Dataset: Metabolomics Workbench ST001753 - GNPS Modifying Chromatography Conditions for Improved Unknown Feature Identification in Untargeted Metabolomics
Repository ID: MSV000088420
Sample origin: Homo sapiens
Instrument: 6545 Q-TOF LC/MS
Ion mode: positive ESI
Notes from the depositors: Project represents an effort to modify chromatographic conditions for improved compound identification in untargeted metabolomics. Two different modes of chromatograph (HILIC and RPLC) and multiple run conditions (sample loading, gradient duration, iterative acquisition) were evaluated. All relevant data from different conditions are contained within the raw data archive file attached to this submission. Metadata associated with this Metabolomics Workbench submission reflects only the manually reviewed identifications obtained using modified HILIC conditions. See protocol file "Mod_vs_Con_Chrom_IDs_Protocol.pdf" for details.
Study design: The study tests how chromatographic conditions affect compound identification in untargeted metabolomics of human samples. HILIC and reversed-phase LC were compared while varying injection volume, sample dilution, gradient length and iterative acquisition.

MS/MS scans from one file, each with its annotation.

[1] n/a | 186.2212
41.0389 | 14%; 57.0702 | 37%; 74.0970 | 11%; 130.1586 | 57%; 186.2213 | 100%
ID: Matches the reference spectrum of Tributylamine. Formula C12H27N, ion [M+H]+, structure CCCCN(CCCC)CCCC.
Peaks: m/z 57.0702 C4H9+ | m/z 74.0970 C4H12N+ | m/z 130.1586 C8H20N+ (loss of C4H8) | m/z 186.2213 C12H28N+ (precursor)

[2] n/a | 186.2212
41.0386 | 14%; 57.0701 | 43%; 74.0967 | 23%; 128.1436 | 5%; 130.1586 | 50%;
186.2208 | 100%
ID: C12H27N, seen as [M+H]+. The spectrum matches Tributylamine, CCCCN(CCCC)CCCC (MSI level 2).
Peaks: m/z 57.0701 C4H9+ | m/z 74.0967 C4H12N+ | m/z 128.1436 C8H18N+ (loss of C4H10) | m/z 130.1586 C8H20N+ (loss of C4H8) | m/z 186.2208 C12H28N+ (precursor)

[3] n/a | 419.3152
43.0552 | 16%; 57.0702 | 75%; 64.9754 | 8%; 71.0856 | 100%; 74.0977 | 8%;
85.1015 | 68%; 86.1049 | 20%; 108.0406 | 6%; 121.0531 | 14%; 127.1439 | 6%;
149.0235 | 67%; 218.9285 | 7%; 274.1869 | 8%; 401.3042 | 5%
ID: Putatively Bis(3,5,5-trimethylhexyl) phthalate (C26H42O4, [M+H]+): CC(CCOC(=O)c1ccccc1C(=O)OCCC(C)CC(C)(C)C)CC(C)(C)C Stereochemistry is not determined.
Peaks: m/z 43.0552 C3H7+ | m/z 57.0702 C4H9+ | m/z 71.0856 C5H11+ | m/z 85.1015 C6H13+ | m/z 149.0235 C8H5O3+

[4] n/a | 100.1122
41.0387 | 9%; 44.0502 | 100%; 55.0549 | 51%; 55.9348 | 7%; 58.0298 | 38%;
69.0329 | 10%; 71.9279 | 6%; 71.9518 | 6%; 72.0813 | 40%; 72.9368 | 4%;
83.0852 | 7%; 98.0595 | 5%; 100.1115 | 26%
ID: C6H14N+; most likely C6H13N as [M+H]+. No structure assigned.
Peaks: m/z 41.0387 C3H5+ (loss of C3H9N) | m/z 44.0502 C2H6N+ (loss of C4H8) | m/z 55.0549 C4H7+ (loss of C2H7N) | m/z 72.0813 C4H10N+ (loss of C2H4) | m/z 83.0852 C6H11+ (loss of NH3) | m/z 100.1115 C6H14N+ (precursor)
Chance of each structure for C6H13N [M+H]+: 13% CC1CCCCN1 | 6% Cyclohexylamine, NC1CCCCC1 | 3% 2,5-dimethylpyrrolidine, CC1CCC(C)N1 | 78% not listed

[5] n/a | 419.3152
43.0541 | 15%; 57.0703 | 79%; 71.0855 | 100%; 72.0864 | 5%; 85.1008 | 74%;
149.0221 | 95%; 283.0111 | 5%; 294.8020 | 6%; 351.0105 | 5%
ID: Level 2: Bis(3,5,5-trimethylhexyl) phthalate | C26H42O4 | [M+H]+ | CC(CCOC(=O)c1ccccc1C(=O)OCCC(C)CC(C)(C)C)CC(C)(C)C The isomer Diisononyl phthalate (CC(C)CCCCCCOC(=O)c1ccccc1C(=O)OCCCCCCC(C)C) fits about as well.
Peaks: m/z 43.0541 C3H7+ | m/z 57.0703 C4H9+ | m/z 71.0855 C5H11+ | m/z 85.1008 C6H13+ | m/z 149.0221 C8H5O3+

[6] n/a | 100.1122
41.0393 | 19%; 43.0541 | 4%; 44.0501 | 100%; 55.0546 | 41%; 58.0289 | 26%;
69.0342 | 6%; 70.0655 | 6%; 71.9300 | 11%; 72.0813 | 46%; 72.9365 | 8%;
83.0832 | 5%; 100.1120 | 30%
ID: Ion formula C6H14N+; adduct and structure open.
Peaks: m/z 41.0393 C3H5+ (loss of C3H9N) | m/z 43.0541 C3H7+ (loss of C3H7N) | m/z 44.0501 C2H6N+ (loss of C4H8) | m/z 55.0546 C4H7+ (loss of C2H7N) | m/z 70.0655 C4H8N+ (loss of C2H6) | m/z 72.0813 C4H10N+ (loss of C2H4) | m/z 100.1120 C6H14N+ (precursor)

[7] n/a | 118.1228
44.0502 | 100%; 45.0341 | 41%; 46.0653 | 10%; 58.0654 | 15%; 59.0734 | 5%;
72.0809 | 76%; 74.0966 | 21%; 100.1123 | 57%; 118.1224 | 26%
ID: [M+H]+, C6H15NO, CCN(CC)CCO, N,N-Diethylethanolamine [level 2]. Class: Organic nitrogen compounds > Organonitrogen compounds.
Peaks: m/z 44.0502 C2H6N+ (loss of C4H10O) | m/z 45.0341 C2H5O+ (loss of C4H11N) | m/z 46.0653 C2H8N+ (loss of C4H8O) | m/z 58.0654 C3H8N+ (loss of C3H8O) | m/z 72.0809 C4H10N+ (loss of C2H6O) | m/z 74.0966 C4H12N+ (loss of C2H4O) | m/z 100.1123 C6H14N+ (loss of H2O) | m/z 118.1224 C6H16NO+ (precursor)

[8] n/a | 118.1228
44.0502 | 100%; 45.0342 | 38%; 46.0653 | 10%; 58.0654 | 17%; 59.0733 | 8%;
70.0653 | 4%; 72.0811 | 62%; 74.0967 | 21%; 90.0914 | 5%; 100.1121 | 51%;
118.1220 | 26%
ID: Neutral formula C6H15NO ([M+H]+); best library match N,N-Diethylethanolamine, SMILES CCN(CC)CCO. Class: Organonitrogen compounds.
Peaks: m/z 44.0502 C2H6N+ (loss of C4H10O) | m/z 45.0342 C2H5O+ (loss of C4H11N) | m/z 46.0653 C2H8N+ (loss of C4H8O) | m/z 58.0654 C3H8N+ (loss of C3H8O) | m/z 70.0653 C4H8N+ (loss of C2H8O) | m/z 72.0811 C4H10N+ (loss of C2H6O) | m/z 74.0967 C4H12N+ (loss of C2H4O) | m/z 100.1121 C6H14N+ (loss of H2O) | m/z 118.1220 C6H16NO+ (precursor)

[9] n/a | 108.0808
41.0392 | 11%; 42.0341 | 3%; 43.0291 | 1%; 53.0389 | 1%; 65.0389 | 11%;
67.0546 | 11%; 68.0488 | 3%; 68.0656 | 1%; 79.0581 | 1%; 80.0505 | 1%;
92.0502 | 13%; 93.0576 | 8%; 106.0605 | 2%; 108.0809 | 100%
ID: Neutral formula C7H9N ([M+H]+); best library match 2,6-Dimethylpyridine, SMILES Cc1cccc(C)n1. Compound class: Organoheterocyclic compounds / Pyridines and derivatives.
Peaks: m/z 41.0392 C3H5+ (loss of C4H5N) | m/z 42.0341 C2H4N+ (loss of C5H6) | m/z 65.0389 C5H5+ (loss of C2H5N) | m/z 67.0546 C5H7+ (loss of C2H3N) | m/z 92.0502 C6H6N+ (loss of CH4) | m/z 93.0576 C6H7N+• | m/z 108.0809 C7H10N+ (precursor)

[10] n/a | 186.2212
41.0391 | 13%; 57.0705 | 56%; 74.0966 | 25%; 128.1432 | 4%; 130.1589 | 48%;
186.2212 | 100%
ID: C12H27N, seen as [M+H]+. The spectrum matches Tributylamine, CCCCN(CCCC)CCCC (MSI level 2).
Peaks: m/z 57.0705 C4H9+ | m/z 74.0966 C4H12N+ | m/z 128.1432 C8H18N+ (loss of C4H10) | m/z 130.1589 C8H20N+ (loss of C4H8) | m/z 186.2212 C12H28N+ (precursor)

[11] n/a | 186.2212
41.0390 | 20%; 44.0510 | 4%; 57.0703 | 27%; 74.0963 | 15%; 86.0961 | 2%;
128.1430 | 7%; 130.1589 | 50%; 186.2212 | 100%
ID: Level 2: Tributylamine | C12H27N | [M+H]+ | CCCCN(CCCC)CCCC No standard was run, so an isomer is possible.
Peaks: m/z 57.0703 C4H9+ | m/z 74.0963 C4H12N+ | m/z 86.0961 C5H12N+ | m/z 128.1430 C8H18N+ (loss of C4H10) | m/z 130.1589 C8H20N+ (loss of C4H8) | m/z 186.2212 C12H28N+ (precursor)

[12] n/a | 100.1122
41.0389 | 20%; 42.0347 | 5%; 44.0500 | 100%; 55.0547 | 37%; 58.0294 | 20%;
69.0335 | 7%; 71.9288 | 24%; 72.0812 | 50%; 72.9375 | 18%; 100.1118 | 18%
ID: C6H14N+; most likely C6H13N as [M+H]+. No structure assigned.
Peaks: m/z 41.0389 C3H5+ (loss of C3H9N) | m/z 42.0347 C2H4N+ (loss of C4H10) | m/z 44.0500 C2H6N+ (loss of C4H8) | m/z 55.0547 C4H7+ (loss of C2H7N) | m/z 72.0812 C4H10N+ (loss of C2H4) | m/z 100.1118 C6H14N+ (precursor)
Chance of each structure for C6H13N [M+H]+: 13% CC1CCCCN1 | 6% Cyclohexylamine, NC1CCCCC1 | 3% 2,5-dimethylpyrrolidine, CC1CCC(C)N1 | 78% not listed

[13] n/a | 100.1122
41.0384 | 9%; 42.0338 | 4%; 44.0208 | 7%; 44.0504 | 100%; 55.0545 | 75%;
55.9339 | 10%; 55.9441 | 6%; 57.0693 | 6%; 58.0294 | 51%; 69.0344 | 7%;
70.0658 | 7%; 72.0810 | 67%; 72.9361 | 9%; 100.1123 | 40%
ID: C6H14N+; most likely C6H13N as [M+H]+. No structure assigned.
Peaks: m/z 41.0384 C3H5+ (loss of C3H9N) | m/z 42.0338 C2H4N+ (loss of C4H10) | m/z 44.0504 C2H6N+ (loss of C4H8) | m/z 55.0545 C4H7+ (loss of C2H7N) | m/z 57.0693 C4H9+ (loss of C2H5N) | m/z 70.0658 C4H8N+ (loss of C2H6) | m/z 72.0810 C4H10N+ (loss of C2H4) | m/z 100.1123 C6H14N+ (precursor)
Chance of each structure for C6H13N [M+H]+: 13% CC1CCCCN1 | 6% Cyclohexylamine, NC1CCCCC1 | 3% 2,5-dimethylpyrrolidine, CC1CCC(C)N1 | 78% not listed

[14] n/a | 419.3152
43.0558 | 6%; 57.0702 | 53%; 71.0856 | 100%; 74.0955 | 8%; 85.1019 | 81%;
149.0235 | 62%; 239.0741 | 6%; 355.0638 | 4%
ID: Level 2: Bis(3,5,5-trimethylhexyl) phthalate | C26H42O4 | [M+H]+ | CC(CCOC(=O)c1ccccc1C(=O)OCCC(C)CC(C)(C)C)CC(C)(C)C Ambiguous: Maxacalcitol (C=C1C(=CC=C2CCCC3(C)C2CCC3C(C)OCCC(C)(C)O)CC(O)CC1O) fits too.
Peaks: m/z 57.0702 C4H9+ | m/z 71.0856 C5H11+ | m/z 85.1019 C6H13+ | m/z 149.0235 C8H5O3+

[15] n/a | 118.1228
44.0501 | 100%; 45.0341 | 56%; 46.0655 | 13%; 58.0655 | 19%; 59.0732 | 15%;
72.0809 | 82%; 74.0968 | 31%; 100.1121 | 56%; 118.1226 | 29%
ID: [M+H]+, C6H15NO, CCN(CC)CCO, N,N-Diethylethanolamine [level 2]. (Organonitrogen compounds).
Peaks: m/z 44.0501 C2H6N+ (loss of C4H10O) | m/z 45.0341 C2H5O+ (loss of C4H11N) | m/z 46.0655 C2H8N+ (loss of C4H8O) | m/z 58.0655 C3H8N+ (loss of C3H8O) | m/z 72.0809 C4H10N+ (loss of C2H6O) | m/z 74.0968 C4H12N+ (loss of C2H4O) | m/z 100.1121 C6H14N+ (loss of H2O) | m/z 118.1226 C6H16NO+ (precursor)

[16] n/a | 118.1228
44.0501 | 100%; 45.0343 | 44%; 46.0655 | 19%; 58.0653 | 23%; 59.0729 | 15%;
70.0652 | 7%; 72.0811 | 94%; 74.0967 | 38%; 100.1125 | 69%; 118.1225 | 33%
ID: [M+H]+ of N,N-Diethylethanolamine (C6H15NO); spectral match. CCN(CC)CCO. Compound class: Organic nitrogen compounds / Organonitrogen compounds.
Peaks: m/z 44.0501 C2H6N+ (loss of C4H10O) | m/z 45.0343 C2H5O+ (loss of C4H11N) | m/z 46.0655 C2H8N+ (loss of C4H8O) | m/z 58.0653 C3H8N+ (loss of C3H8O) | m/z 70.0652 C4H8N+ (loss of C2H8O) | m/z 72.0811 C4H10N+ (loss of C2H6O) | m/z 74.0967 C4H12N+ (loss of C2H4O) | m/z 100.1125 C6H14N+ (loss of H2O) | m/z 118.1225 C6H16NO+ (precursor)

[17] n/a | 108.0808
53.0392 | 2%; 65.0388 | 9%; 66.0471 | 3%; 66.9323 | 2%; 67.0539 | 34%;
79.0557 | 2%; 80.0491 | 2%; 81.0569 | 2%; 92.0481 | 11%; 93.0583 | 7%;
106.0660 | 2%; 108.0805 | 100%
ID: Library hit: 2,6-Dimethylpyridine; C7H9N; [M+H]+; Cc1cccc(C)n1. Alternative with the same formula: 3,5-Dimethylpyridine (Cc1cncc(C)c1). Belongs to Organoheterocyclic compounds / Pyridines and derivatives.
Peaks: m/z 65.0388 C5H5+ (loss of C2H5N) | m/z 67.0539 C5H7+ (loss of C2H3N) | m/z 80.0491 C5H6N+ (loss of C2H4) | m/z 108.0805 C7H10N+ (precursor)

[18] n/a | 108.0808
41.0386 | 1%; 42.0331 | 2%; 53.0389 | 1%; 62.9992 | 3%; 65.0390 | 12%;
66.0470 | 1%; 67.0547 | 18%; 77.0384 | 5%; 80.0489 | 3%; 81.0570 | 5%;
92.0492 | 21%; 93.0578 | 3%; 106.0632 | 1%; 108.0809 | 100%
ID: Tentative: 2,6-Dimethylpyridine (C7H9N, [M+H]+), Cc1cccc(C)n1, or a close isomer. Class: Organoheterocyclic compounds > Pyridines and derivatives.
Peaks: m/z 41.0386 C3H5+ (loss of C4H5N) | m/z 42.0331 C2H4N+ (loss of C5H6) | m/z 65.0390 C5H5+ (loss of C2H5N) | m/z 67.0547 C5H7+ (loss of C2H3N) | m/z 80.0489 C5H6N+ (loss of C2H4) | m/z 92.0492 C6H6N+ (loss of CH4) | m/z 93.0578 C6H7N+• | m/z 108.0809 C7H10N+ (precursor)

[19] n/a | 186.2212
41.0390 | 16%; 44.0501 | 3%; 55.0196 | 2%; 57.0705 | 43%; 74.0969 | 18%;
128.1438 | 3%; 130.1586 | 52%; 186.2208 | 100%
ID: C12H27N, seen as [M+H]+. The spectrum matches Tributylamine, CCCCN(CCCC)CCCC (MSI level 2).
Peaks: m/z 57.0705 C4H9+ | m/z 74.0969 C4H12N+ | m/z 128.1438 C8H18N+ (loss of C4H10) | m/z 130.1586 C8H20N+ (loss of C4H8) | m/z 186.2208 C12H28N+ (precursor)

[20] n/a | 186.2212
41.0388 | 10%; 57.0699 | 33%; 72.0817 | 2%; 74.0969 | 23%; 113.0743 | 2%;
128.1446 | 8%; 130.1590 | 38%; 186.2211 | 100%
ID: Ion formula C12H28N+; adduct and structure open. Class: Organonitrogen compounds.
Peaks: m/z 41.0388 C3H5+ | m/z 57.0699 C4H9+ | m/z 74.0969 C4H12N+ | m/z 130.1590 C8H20N+ (loss of C4H8) | m/z 186.2211 C12H28N+ (precursor)

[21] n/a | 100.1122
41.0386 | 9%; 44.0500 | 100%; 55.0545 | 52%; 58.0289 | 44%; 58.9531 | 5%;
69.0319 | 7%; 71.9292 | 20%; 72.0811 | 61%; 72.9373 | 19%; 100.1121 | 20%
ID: C6H14N+; most likely C6H13N as [M+H]+. No structure assigned.
Peaks: m/z 41.0386 C3H5+ (loss of C3H9N) | m/z 44.0500 C2H6N+ (loss of C4H8) | m/z 55.0545 C4H7+ (loss of C2H7N) | m/z 72.0811 C4H10N+ (loss of C2H4) | m/z 100.1121 C6H14N+ (precursor)
Chance of each structure for C6H13N [M+H]+: 13% CC1CCCCN1 | 6% Cyclohexylamine, NC1CCCCC1 | 3% 2,5-dimethylpyrrolidine, CC1CCC(C)N1 | 78% not listed

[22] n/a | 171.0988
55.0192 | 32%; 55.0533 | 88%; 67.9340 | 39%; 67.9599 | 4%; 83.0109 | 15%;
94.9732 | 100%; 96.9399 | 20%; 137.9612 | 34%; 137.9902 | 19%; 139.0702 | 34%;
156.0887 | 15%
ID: No confident match or formula.

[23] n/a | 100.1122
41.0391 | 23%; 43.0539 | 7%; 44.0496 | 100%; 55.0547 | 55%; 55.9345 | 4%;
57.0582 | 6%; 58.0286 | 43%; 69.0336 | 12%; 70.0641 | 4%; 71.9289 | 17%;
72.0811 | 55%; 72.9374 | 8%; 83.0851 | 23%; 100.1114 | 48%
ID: Ion formula C6H14N+; adduct and structure open.
Peaks: m/z 41.0391 C3H5+ (loss of C3H9N) | m/z 43.0539 C3H7+ (loss of C3H7N) | m/z 44.0496 C2H6N+ (loss of C4H8) | m/z 55.0547 C4H7+ (loss of C2H7N) | m/z 70.0641 C4H8N+ (loss of C2H6) | m/z 72.0811 C4H10N+ (loss of C2H4) | m/z 83.0851 C6H11+ (loss of NH3) | m/z 100.1114 C6H14N+ (precursor)

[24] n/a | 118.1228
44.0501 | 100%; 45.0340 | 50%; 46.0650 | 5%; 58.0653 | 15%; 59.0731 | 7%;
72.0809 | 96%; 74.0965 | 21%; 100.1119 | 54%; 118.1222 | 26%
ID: Putatively N,N-Diethylethanolamine (C6H15NO, [M+H]+): CCN(CC)CCO. (Organic nitrogen compounds > Organonitrogen compounds).
Peaks: m/z 44.0501 C2H6N+ (loss of C4H10O) | m/z 45.0340 C2H5O+ (loss of C4H11N) | m/z 46.0650 C2H8N+ (loss of C4H8O) | m/z 58.0653 C3H8N+ (loss of C3H8O) | m/z 72.0809 C4H10N+ (loss of C2H6O) | m/z 74.0965 C4H12N+ (loss of C2H4O) | m/z 100.1119 C6H14N+ (loss of H2O) | m/z 118.1222 C6H16NO+ (precursor)

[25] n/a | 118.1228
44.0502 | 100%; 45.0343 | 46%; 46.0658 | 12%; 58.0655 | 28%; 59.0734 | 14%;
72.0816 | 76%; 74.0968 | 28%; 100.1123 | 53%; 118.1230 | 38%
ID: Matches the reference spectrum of N,N-Diethylethanolamine. Formula C6H15NO, ion [M+H]+, structure CCN(CC)CCO. (Organic nitrogen compounds > Organonitrogen compounds).
Peaks: m/z 44.0502 C2H6N+ (loss of C4H10O) | m/z 45.0343 C2H5O+ (loss of C4H11N) | m/z 46.0658 C2H8N+ (loss of C4H8O) | m/z 58.0655 C3H8N+ (loss of C3H8O) | m/z 72.0816 C4H10N+ (loss of C2H6O) | m/z 74.0968 C4H12N+ (loss of C2H4O) | m/z 100.1123 C6H14N+ (loss of H2O) | m/z 118.1230 C6H16NO+ (precursor)

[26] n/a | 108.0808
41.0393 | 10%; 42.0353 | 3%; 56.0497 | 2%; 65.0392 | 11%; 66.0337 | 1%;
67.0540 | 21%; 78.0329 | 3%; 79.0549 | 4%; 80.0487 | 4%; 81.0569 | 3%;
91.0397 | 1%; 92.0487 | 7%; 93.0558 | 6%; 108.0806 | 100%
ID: 2,6-Dimethylpyridine, C7H9N, [M+H]+, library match (level 2). SMILES Cc1cccc(C)n1. Compound class: Organoheterocyclic compounds > Pyridines and derivatives.
Peaks: m/z 41.0393 C3H5+ (loss of C4H5N) | m/z 65.0392 C5H5+ (loss of C2H5N) | m/z 67.0540 C5H7+ (loss of C2H3N) | m/z 79.0549 C6H7+ (loss of CH3N) | m/z 80.0487 C5H6N+ (loss of C2H4) | m/z 92.0487 C6H6N+ (loss of CH4)

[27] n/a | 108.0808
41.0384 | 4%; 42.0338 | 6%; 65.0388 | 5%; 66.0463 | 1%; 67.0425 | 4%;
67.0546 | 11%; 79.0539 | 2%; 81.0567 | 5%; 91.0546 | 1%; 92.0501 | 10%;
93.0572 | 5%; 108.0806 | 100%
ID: Formula C7H9N, ion [M+H]+. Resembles 2,6-Dimethylpyridine (Cc1cccc(C)n1) but not peak for peak; possibly an isomer. Belongs to Pyridines and derivatives.
Peaks: m/z 41.0384 C3H5+ (loss of C4H5N) | m/z 42.0338 C2H4N+ (loss of C5H6) | m/z 65.0388 C5H5+ (loss of C2H5N) | m/z 67.0546 C5H7+ (loss of C2H3N) | m/z 79.0539 C6H7+ (loss of CH3N) | m/z 92.0501 C6H6N+ (loss of CH4) | m/z 93.0572 C6H7N+• | m/z 108.0806 C7H10N+ (precursor)

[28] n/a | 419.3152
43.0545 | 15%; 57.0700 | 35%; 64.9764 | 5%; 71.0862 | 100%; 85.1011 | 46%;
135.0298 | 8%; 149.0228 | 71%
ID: Neutral formula C26H42O4 ([M+H]+); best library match Bis(3,5,5-trimethylhexyl) phthalate, SMILES CC(CCOC(=O)c1ccccc1C(=O)OCCC(C)CC(C)(C)C)CC(C)(C)C. Could also be Maxacalcitol (C=C1C(=CC=C2CCCC3(C)C2CCC3C(C)OCCC(C)(C)O)CC(O)CC1O).
Peaks: m/z 43.0545 C3H7+ | m/z 57.0700 C4H9+ | m/z 71.0862 C5H11+ | m/z 85.1011 C6H13+ | m/z 149.0228 C8H5O3+

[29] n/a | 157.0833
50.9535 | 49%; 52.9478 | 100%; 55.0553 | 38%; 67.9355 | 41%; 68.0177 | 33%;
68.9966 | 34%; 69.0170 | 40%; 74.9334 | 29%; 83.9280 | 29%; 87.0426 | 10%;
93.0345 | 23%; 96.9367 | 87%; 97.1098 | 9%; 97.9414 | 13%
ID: Unassigned.

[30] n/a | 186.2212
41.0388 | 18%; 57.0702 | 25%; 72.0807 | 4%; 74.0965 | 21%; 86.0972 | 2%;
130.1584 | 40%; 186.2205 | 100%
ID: Level 2: Tributylamine | C12H27N | [M+H]+ | CCCCN(CCCC)CCCC.
Peaks: m/z 57.0702 C4H9+ | m/z 72.0807 C4H10N+ | m/z 74.0965 C4H12N+ | m/z 86.0972 C5H12N+ | m/z 130.1584 C8H20N+ (loss of C4H8) | m/z 186.2205 C12H28N+ (precursor)
